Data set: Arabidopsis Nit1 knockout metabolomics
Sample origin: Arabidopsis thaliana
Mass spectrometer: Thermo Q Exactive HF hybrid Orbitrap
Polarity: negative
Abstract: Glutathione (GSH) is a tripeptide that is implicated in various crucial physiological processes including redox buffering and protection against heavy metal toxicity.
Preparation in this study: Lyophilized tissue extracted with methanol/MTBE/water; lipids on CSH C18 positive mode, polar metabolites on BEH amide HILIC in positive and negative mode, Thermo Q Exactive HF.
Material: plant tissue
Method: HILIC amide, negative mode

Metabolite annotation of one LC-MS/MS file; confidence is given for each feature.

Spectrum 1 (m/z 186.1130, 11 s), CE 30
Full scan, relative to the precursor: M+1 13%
strong (>30%): 125.0961 [C8H13O- (loss of CH3NO2)] 139.8717 186.1130 [C9H16NO3- precursor]
medium (5-30%): 57.9743 61.9870 157.8826
weak (<5%): 55.9587 72.0190 78.9576 97.0646 [C6H9O- (loss of C3H7NO2)] 115.9194 119.0210 128.0340 142.1226 168.1020
Which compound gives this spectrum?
Composition C9H16NO3-; not identified further. (p = 1.00)

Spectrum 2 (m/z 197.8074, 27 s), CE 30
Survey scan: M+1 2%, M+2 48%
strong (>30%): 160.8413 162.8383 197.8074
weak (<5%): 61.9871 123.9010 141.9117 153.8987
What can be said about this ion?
Unknown.

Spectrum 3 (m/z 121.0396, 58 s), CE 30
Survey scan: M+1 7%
strong (>30%): 94.0286 [C5H4NO- (loss of HCN)] 121.0395 [C6H5N2O- precursor]
medium (5-30%): 65.9971 [C3NO- (loss of C3H5N)] 80.0128 [C4H2NO- (loss of C2H3N)]
weak (<5%): 60.9278 61.9564 77.0133 106.0156
Which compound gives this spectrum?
Ion C6H5N2O-, likely [M-H]- of C6H6N2O; structure open. (p = 0.87)

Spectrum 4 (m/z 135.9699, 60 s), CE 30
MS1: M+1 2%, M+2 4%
strong (>30%): 135.9699 [C2H2NO4S- precursor]
medium (5-30%): 80.9639 [HO3S- (loss of C2HNO)]
weak (<5%): 79.9560 105.9593 [CNO3S- (loss of CH2O)]
Identity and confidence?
Ion C2H2NO4S-, likely [M-H]- of C2H3NO4S; structure open. (p = 0.98).
Possible structures for C2H3NO4S [M-H]- (probability): isocyanatomethanesulfonic acid, O=C=NCS(=O)(=O)O 0.19; O=C1COS(=O)(=O)N1 (in silico) 0.05; other 0.76

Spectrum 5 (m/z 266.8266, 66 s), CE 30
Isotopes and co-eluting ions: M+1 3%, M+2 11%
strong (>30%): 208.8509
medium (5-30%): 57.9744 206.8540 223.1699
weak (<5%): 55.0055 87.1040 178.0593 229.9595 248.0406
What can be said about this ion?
No confident match or formula.

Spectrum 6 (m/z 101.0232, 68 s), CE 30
strong (>30%): 59.0125 [C2H3O2- (loss of C2H2O)] 73.0282 [C3H5O2- (loss of CO)] 101.0232 [C4H5O3- precursor]
medium (5-30%): 54.8957 65.9787 71.0125 [C3H3O2- (loss of CH2O)]
Which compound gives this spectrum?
Composition C4H5O3-; not identified further. (p = 0.91)

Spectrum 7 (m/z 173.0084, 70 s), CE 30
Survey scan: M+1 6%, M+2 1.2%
strong (>30%): 59.0125 [C2H3O2-] 117.0182 [C4H5O4- (loss of C2O2)]
medium (5-30%): 71.0126 [C3H3O2-] 72.9918 [C2HO3-] 89.0232 [C3H5O3- (loss of C3O3)] 99.0076 [C4H3O3- (loss of C2H2O3)]
weak (<5%): 115.0026 145.0133 173.0085 [C6H5O6- precursor]
Best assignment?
Composition C6H5O6-; not identified further. Another ion of the same compound would help confirm this. (p = 0.90)

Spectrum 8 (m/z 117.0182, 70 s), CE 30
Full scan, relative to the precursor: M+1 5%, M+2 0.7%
strong (>30%): 59.0125 [C2H3O2- (loss of C2H2O2)]
medium (5-30%): 71.0125 [C3H3O2- (loss of CH2O2)] 99.9248 117.0182 [C4H5O4- precursor]
weak (<5%): 72.9918 [C2HO3- (loss of C2H4O)] 73.0282 89.0231 [C3H5O3- (loss of CO)] 96.0340
Annotation?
Composition C4H5O4-; not identified further. (p = 0.91)

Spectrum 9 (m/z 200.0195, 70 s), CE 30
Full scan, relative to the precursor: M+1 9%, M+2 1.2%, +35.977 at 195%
strong (>30%): 72.9918 [C2HO3-] 99.0076 [C4H3O3-] 117.0182 [C4H5O4- (loss of C3HNO2)]
medium (5-30%): 59.0125 [C2H3O2-] 89.0233 115.0026 [C4H3O4- (loss of C3H3NO2)] 162.8382 164.8353
weak (<5%): 66.0337 71.0126 [C3H3O2-] 82.0286 83.0129 84.0078 94.0288 100.0029 112.0034 112.9869 173.0081
Annotation?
Level 4: C7H7NO6 | [M-H]-.

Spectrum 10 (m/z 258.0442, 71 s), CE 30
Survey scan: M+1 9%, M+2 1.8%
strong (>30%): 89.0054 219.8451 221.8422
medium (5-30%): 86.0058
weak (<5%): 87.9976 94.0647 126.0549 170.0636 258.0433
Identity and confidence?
No annotation.

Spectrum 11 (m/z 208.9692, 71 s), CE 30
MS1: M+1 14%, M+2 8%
strong (>30%): 80.9639 [HO3S-] 83.9901 [C3H2NS-] 126.9961 [C4H3N2OS- (loss of H2O3S)]
medium (5-30%): 129.0116 [C4H5N2OS- (loss of SO3)] 208.9694 [C4H5N2O4S2- precursor]
weak (<5%): 99.9851 102.0007 127.0183
What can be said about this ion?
Composition C4H5N2O4S2-; not identified further. (p = 0.95)

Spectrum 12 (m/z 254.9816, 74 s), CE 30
strong (>30%): 126.9039 175.0240 [C6H7O6- (loss of SO3)]
medium (5-30%): 115.0025 [C4H3O4-] 254.9817 [C6H7O9S- precursor]
weak (<5%): 59.0126 71.0125 [C3H3O2-] 87.0074 96.9589 99.0075 111.0073 112.9867 173.0087
Identity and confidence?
Ion C6H7O9S-, likely [M-H]- of C6H8O9S; structure open. (p = 0.99).
Possible structures for C6H8O9S [M-H]- (probability): ascorbic acid 2-sulfate, O=C1OC(C(O)CO)C(O)=C1OS(=O)(=O)O 0.25; Ascorbic acid 3-sulfate, O=C1OC(C(O)CO)C(OS(=O)(=O)O)=C1O 0.12; other 0.63
